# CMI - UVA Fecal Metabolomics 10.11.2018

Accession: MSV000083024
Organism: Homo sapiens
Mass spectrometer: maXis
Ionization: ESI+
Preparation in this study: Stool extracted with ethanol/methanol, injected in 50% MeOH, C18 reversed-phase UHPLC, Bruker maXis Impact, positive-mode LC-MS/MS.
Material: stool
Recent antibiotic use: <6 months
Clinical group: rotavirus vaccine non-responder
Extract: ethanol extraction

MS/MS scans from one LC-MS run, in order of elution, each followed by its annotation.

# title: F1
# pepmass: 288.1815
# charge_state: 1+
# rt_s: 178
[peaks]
174.077 999 C7H12NO4+
242.176 726 C13H24NO3+
128.072 530 C6H10NO2+
85.028 408 C4H5O2+
286.203 322
82.065 245 C5H8N+
139.114 201
172.062 172 C7H10NO4+
86.097 158 C5H12N+
132.100 149
144.103 144 C7H14NO2+
98.096 135 C6H12N+
146.081 130 C6H12NO3+
187.135 115 C13H17N+•
-> [M+H]+ of CAR 7:1;O, C14H25NO5 (rule-based lipid annotation).

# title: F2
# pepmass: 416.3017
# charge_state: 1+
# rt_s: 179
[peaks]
416.302 999 precursor
414.287 181
85.028 168 C4H5O2+
263.081 56
109.101 55 C8H13+
123.117 43 C9H15+
245.071 41
86.096 35
121.101 34 C9H13+
398.288 34
93.068 34
209.050 32
125.096 31 C8H13O+
143.110 31
-> Lipid: CAR 15:1;O2 (C22H41NO6, [M+H]+).

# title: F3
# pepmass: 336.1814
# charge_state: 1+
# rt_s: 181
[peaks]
176.071 999 C10H10NO2+
130.065 748 C9H8N+
222.076 738 C11H12NO4+
290.177 179
223.079 88
336.185 79 precursor
131.069 75
103.054 67 C8H7+
177.072 56
334.242 51
318.209 48
166.089 46
123.046 41
-> Ion C18H26NO5+, likely [M+H]+ of C18H25NO5; structure open.
Possible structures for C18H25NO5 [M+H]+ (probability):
CCCCCC(=O)CC(NC(Cc1ccccc1)C(=O)O)C(=O)O (in silico) 0.17
none of these 0.83

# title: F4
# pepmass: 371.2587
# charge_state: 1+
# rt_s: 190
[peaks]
353.249 999 C24H33O2+
371.260 465 precursor
354.253 266
157.099 180
145.102 179 C11H13+
159.118 168 C12H15+
335.238 164 C24H31O+
211.148 131 C16H19+
245.152 124
93.069 122
183.115 121
105.069 117
147.116 105
171.117 102 C13H15+
-> The ion is C24H35O3+. Likely class: Steroids and steroid derivatives.

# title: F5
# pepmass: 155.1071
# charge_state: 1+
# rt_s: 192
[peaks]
95.085 999 C7H11+
155.107 946 precursor
109.101 669 C8H13+
137.096 364 C9H13O+
85.028 295 C4H5O2+
99.081 243 C6H11O+
93.070 219 C7H9+
113.059 190
119.086 186 C9H11+
127.112 102 C8H15O+
99.044 102 C5H7O2+
101.060 70 C5H9O2+
95.050 60 C6H7O+
110.102 45
-> Ion C9H15O2+, likely [M+H]+ of C9H14O2; structure open.
Possible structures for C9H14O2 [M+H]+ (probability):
5-pent-1-enyloxolan-2-one, CCCC=CC1CCC(=O)O1 0.14
5-(3-methylbut-1-enyl)oxolan-2-one, CC(C)C=CC1CCC(=O)O1 0.04
none of these 0.82

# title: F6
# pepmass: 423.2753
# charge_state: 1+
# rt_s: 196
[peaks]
369.244 999 C24H33O3+
351.233 859 C24H31O2+
387.255 641 C24H35O4+
405.264 442 C24H37O5+
370.247 294
211.148 273 C16H19+
352.234 271
305.232 225 C16H33O5+
371.257 214
183.116 211 C14H15+
157.101 203 C12H13+
333.225 201
323.234 201
247.168 186
-> The ion is C24H39O6+. Likely class: Steroids and steroid derivatives.

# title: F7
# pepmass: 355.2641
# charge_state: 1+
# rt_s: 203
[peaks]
355.265 999 precursor
159.117 136 C12H15+
213.164 121 C16H21+
105.070 119 C8H9+
145.101 106 C11H13+
107.085 104 C8H11+
95.085 102 C7H11+
133.101 97 C10H13+
81.069 94 C6H9+
119.087 80
147.117 75 C11H15+
135.119 56
157.100 54
161.133 54 C12H17+
-> The ion is C24H35O2+. Possibly formed in the source.

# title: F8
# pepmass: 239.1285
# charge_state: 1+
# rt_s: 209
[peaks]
163.076 999 C10H11O2+
105.033 639 C7H5O+
164.079 117
106.037 53
-> Ion C13H19O4+, likely [M+H]+ of C13H18O4; structure open.
Possible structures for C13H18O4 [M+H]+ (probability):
1-(2-hydroxypropoxy)propan-2-yl benzoate, CC(O)COCC(C)OC(=O)c1ccccc1 0.30
3-(3-hydroxypropoxy)propyl benzoate, O=C(OCCCOCCCO)c1ccccc1 0.12
2-(2-hydroxypropoxy)propyl benzoate, CC(O)COC(C)COC(=O)c1ccccc1 0.06
1-(1-hydroxypropan-2-yloxy)propan-2-yl benzoate, CC(CO)OCC(C)OC(=O)c1ccccc1 0.06
2-(1-hydroxypropan-2-yloxy)propyl benzoate, CC(CO)OC(C)COC(=O)c1ccccc1 0.03
none of these 0.43

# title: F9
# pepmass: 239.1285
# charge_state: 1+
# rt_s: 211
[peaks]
163.076 999 C10H11O2+
105.033 699 C7H5O+
164.079 130
117.092 63 C6H13O2+
106.037 47
-> Ion C13H19O4+, likely [M+H]+ of C13H18O4; structure open.
Possible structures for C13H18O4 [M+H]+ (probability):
1-(2-hydroxypropoxy)propan-2-yl benzoate, CC(O)COCC(C)OC(=O)c1ccccc1 0.30
3-(3-hydroxypropoxy)propyl benzoate, O=C(OCCCOCCCO)c1ccccc1 0.12
2-(2-hydroxypropoxy)propyl benzoate, CC(O)COC(C)COC(=O)c1ccccc1 0.06
1-(1-hydroxypropan-2-yloxy)propan-2-yl benzoate, CC(CO)OCC(C)OC(=O)c1ccccc1 0.06
2-(1-hydroxypropan-2-yloxy)propyl benzoate, CC(CO)OC(C)COC(=O)c1ccccc1 0.03
none of these 0.43

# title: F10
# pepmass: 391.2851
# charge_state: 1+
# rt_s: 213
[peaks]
355.264 999 C24H35O2+
373.275 341 C24H37O3+
161.133 228 C12H17+
356.267 209
133.102 185 C10H13+
147.117 176 C11H15+
107.085 150 C8H11+
337.255 143
159.118 132 C12H15+
247.171 128 C16H23O2+
207.138 123 C13H19O2+
105.069 120 C8H9+
119.085 113 C9H11+
145.102 105 C11H13+
-> The ion is C24H39O4+.

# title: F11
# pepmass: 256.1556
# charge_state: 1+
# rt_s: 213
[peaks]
163.076 999 C10H11O2+
105.033 480 C7H5O+
164.078 174
117.091 173 C6H13O2+
239.132 58
197.010 44
123.045 41 C7H7O2+
-> Ion C13H22NO4+, likely [M+NH4]+ of C13H18O4; structure open.
Possible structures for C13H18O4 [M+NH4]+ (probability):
1-(2-hydroxypropoxy)propan-2-yl benzoate, CC(O)COCC(C)OC(=O)c1ccccc1 0.28
1-(1-hydroxypropan-2-yloxy)propan-2-yl benzoate, CC(CO)OCC(C)OC(=O)c1ccccc1 0.09
2-(2-hydroxypropoxy)propyl benzoate, CC(O)COC(C)COC(=O)c1ccccc1 0.07
2-(1-hydroxypropan-2-yloxy)propyl benzoate, CC(CO)OC(C)COC(=O)c1ccccc1 0.03
none of these 0.53

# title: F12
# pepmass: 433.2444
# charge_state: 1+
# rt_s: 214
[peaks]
245.140 999 C12H21O5+
227.129 648 C12H19O4+
415.232 424 C21H35O8+
125.096 373 C8H13O+
97.102 258 C7H13+
171.101 232 C9H15O3+
189.113 192 C9H17O4+
397.223 183 C21H33O7+
83.085 135 C6H11+
246.141 119
355.263 104
149.059 98
91.054 87 C7H7+
117.070 64 C9H9+
-> Ion formula probably C21H37O9+.

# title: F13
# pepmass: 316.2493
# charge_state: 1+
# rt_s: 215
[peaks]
316.250 999 precursor
85.028 727 C4H5O2+
257.177 181
149.060 149 C9H9O2+
155.143 53 C10H19O+
105.033 35 C7H5O+
-> acylcarnitine; CAR 10:0; C17H33NO4; [M+H]+.

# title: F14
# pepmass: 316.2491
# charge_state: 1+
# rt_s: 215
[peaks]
316.249 999 precursor
85.028 802 C4H5O2+
149.060 248 C9H9O2+
257.176 202 C14H25O4+
158.118 106 C8H16NO2+
155.142 59
105.033 40 C7H5O+
-> Level 3: CAR 10:0 | C17H33NO4 | [M+H]+.

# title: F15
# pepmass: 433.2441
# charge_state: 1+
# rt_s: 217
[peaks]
227.129 999 C12H19O4+
415.235 724 C21H35O8+
245.140 606 C12H21O5+
397.223 335 C21H33O7+
189.113 327 C9H17O4+
125.096 282 C8H13O+
97.101 229 C7H13+
235.133 143 C14H19O3+
228.134 134
416.237 110
171.101 100 C9H15O3+
83.085 83
246.142 66
398.223 58
-> Ion formula probably C21H37O9+.

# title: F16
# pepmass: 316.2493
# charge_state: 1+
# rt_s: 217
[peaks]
149.060 999 C9H9O2+
85.028 623 C4H5O2+
316.250 534 precursor
105.033 402 C7H5O+
158.118 215 C8H16NO2+
150.063 146
95.086 98 C7H11+
257.178 72
159.121 49
93.070 46 C7H9+
-> The ion is C17H34NO4+.

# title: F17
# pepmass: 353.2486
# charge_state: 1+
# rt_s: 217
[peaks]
353.248 999 precursor
243.139 335 C16H19O2+
307.242 244 C23H31+
335.236 229 C24H31O+
271.169 205 C18H23O2+
155.085 191 C12H11+
145.102 156 C11H13+
183.119 143
171.116 135 C13H15+
131.086 123 C10H11+
235.145 116
245.157 111
143.085 107 C11H11+
133.101 101 C10H13+
-> The ion is C24H33O2+. Possibly formed in the source.

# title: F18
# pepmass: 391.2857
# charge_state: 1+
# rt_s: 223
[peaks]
355.263 999 C24H35O2+
255.211 516 C19H27+
373.274 493 C24H37O3+
257.227 317 C19H29+
95.085 297 C7H11+
203.181 229
133.102 205 C10H13+
107.085 201 C8H11+
167.107 190 C10H15O2+
131.086 178 C10H11+
147.117 178 C11H15+
169.084 172
159.117 169 C12H15+
285.258 147 C21H33+
-> The ion is C24H39O4+.

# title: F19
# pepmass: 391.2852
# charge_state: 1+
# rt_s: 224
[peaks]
355.264 999 C24H35O2+
373.280 683
255.211 555 C19H27+
257.227 331 C19H29+
356.264 290
167.107 275 C10H15O2+
169.089 258
95.086 242 C7H11+
145.102 212 C11H13+
203.180 189 C15H23+
179.107 186 C11H15O2+
121.101 180 C9H13+
149.132 160 C11H17+
161.133 159 C12H17+
-> The ion is C24H39O4+. Likely class: Steroids and steroid derivatives.

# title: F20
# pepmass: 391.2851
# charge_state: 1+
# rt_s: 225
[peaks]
355.265 999 C24H35O2+
373.273 346 C24H37O3+
159.118 249 C12H15+
337.252 230 C24H33O+
356.269 201
161.131 193
199.147 135
371.255 135
147.116 132
353.255 124
131.086 122 C10H11+
195.136 110
145.101 107 C11H13+
157.100 106
-> The ion is C24H39O4+. Likely class: Steroids and steroid derivatives.
Possible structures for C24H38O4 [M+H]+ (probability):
7alpha-hydroxy-3-oxo-5beta-cholan-24-oate, CC(CCC(=O)O)C1CCC2C3C(O)CC4CC(=O)CCC4(C)C3CCC12C 0.22
3beta-Hydroxy-11-oxo-5beta-cholan-24-oic Acid, CC(CCC(=O)O)C1CCC2C3CCC4CC(O)CCC4(C)C3C(=O)CC12C 0.05
3a,7k-chenodeoxy-cholic-acid, CC(CCC(=O)O)C1CCC2C3C(=O)CC4CC(O)CCC4(C)C3CCC12C 0.05
CC(CCC(=O)O)C1CCC2C3CC(=O)C4CC(O)CCC4(C)C3CCC12C 0.04
none of these 0.64

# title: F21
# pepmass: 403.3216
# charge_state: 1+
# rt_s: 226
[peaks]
385.313 999 C26H41O2+
145.101 376 C11H13+
403.325 222 precursor
119.086 209 C9H11+
133.101 209 C10H13+
367.306 202
386.315 202
157.101 201 C12H13+
129.093 196
81.069 178 C6H9+
239.178 178
353.251 175
253.195 173
349.291 151 C26H37+
-> The ion is C26H43O3+.

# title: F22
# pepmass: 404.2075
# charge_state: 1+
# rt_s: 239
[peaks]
105.070 999 C8H9+
121.065 488 C8H9O+
129.055 102 C6H9O3+
267.125 101 C17H17NO2+•
106.073 83
147.066 81 C6H11O4+
387.184 55
83.049 43 C5H7O+
-> Ion C22H30NO6+, likely [M+NH4]+ of C22H26O6; structure open.
Possible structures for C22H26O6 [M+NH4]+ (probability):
Cc1ccc(C2OC3COC(c4ccc(C)cc4)OC3C(C(O)CO)O2)cc1 0.47
Cc1ccc(C2OCC(C(O)C(O)C3COC(c4ccc(C)cc4)O3)O2)cc1 0.09
Cc1ccccc1C1OC2COC(c3ccccc3C)OC2C(C(O)CO)O1 0.04
Cc1ccc(C2OCC(C3OC(c4ccc(C)cc4)OC3C(O)CO)O2)cc1 0.03
none of these 0.37

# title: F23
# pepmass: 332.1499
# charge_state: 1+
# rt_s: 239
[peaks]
149.059 999 C9H9O2+
105.032 195
177.164 60
189.115 56
195.171 42
171.105 42
137.098 40
-> The ion is C18H22NO5+.

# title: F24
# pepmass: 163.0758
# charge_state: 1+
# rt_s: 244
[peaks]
105.034 999 C7H5O+
163.076 401 precursor
110.977 113
153.068 93
145.104 61
95.046 54
139.981 52
159.030 50
105.013 49
161.099 41
-> The ion is C10H11O2+. Possibly formed in the source.

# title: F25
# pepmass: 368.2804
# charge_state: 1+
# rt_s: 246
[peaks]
368.281 999 precursor
85.028 564 C4H5O2+
189.164 56 C14H21+
309.203 38
123.117 34 C9H15+
207.176 33
366.141 31
95.085 26 C7H11+
144.103 24 C7H14NO2+
-> The ion is C21H38NO4+.

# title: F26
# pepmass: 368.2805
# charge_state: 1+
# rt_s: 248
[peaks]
368.281 999 precursor
85.028 754 C4H5O2+
366.135 237
81.070 130 C6H9+
207.175 99 C14H23O+
119.087 91 C9H11+
144.108 91
139.111 83 C9H15O+
189.165 82
366.270 73
79.054 70 C6H7+
125.093 67
258.246 66
115.076 64 C6H11O2+
-> The ion is C21H38NO4+.

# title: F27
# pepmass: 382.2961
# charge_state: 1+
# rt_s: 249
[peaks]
382.296 999 precursor
85.028 246 C4H5O2+
241.142 54
109.101 45 C8H13+
255.159 42 C14H23O4+
123.118 40 C9H15+
95.087 33
165.126 24
267.166 22
323.223 22 C19H31O4+
105.070 19 C8H9+
253.139 18
129.079 17
86.031 17
-> The ion is C22H40NO4+.

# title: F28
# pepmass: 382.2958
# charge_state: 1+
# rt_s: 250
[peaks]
382.296 999 precursor
85.028 337 C4H5O2+
109.100 74 C8H13+
255.160 64 C14H23O4+
267.161 52
83.085 47 C6H11+
147.116 45 C11H15+
203.181 44 C15H23+
323.223 42 C19H31O4+
81.069 41 C6H9+
144.099 39
123.118 35 C9H15+
165.129 34
135.115 31
-> The ion is C22H40NO4+.

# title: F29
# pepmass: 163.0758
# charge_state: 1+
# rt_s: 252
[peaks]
105.033 999 C7H5O+
163.076 715 precursor
106.038 157
91.051 105
140.065 84
135.114 77
102.059 71
105.074 70
104.007 68
110.975 68
120.078 59
145.099 54
109.101 52
144.099 50
-> Ion C10H11O2+, likely [M+H]+ of C10H10O2; structure open.
Possible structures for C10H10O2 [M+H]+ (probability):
Benzoylacetone, CC(=O)CC(=O)c1ccccc1 0.19
Allyl benzoate, C=CCOC(=O)c1ccccc1 0.11
1-ethyl-3-phenyl-2,4-dioxabicyclo[1.1.0]butane, CCC12OC1(c1ccccc1)O2 0.11
none of these 0.59

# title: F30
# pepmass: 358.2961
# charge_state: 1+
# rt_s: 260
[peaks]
358.297 999 precursor
85.028 592 C4H5O2+
299.224 215
163.076 171 C10H11O2+
84.079 90
105.034 45 C7H5O+
144.101 29 C7H14NO2+
86.030 28
294.283 28
300.227 28
-> Lipid: CAR 13:0 (C20H39NO4, [M+H]+).
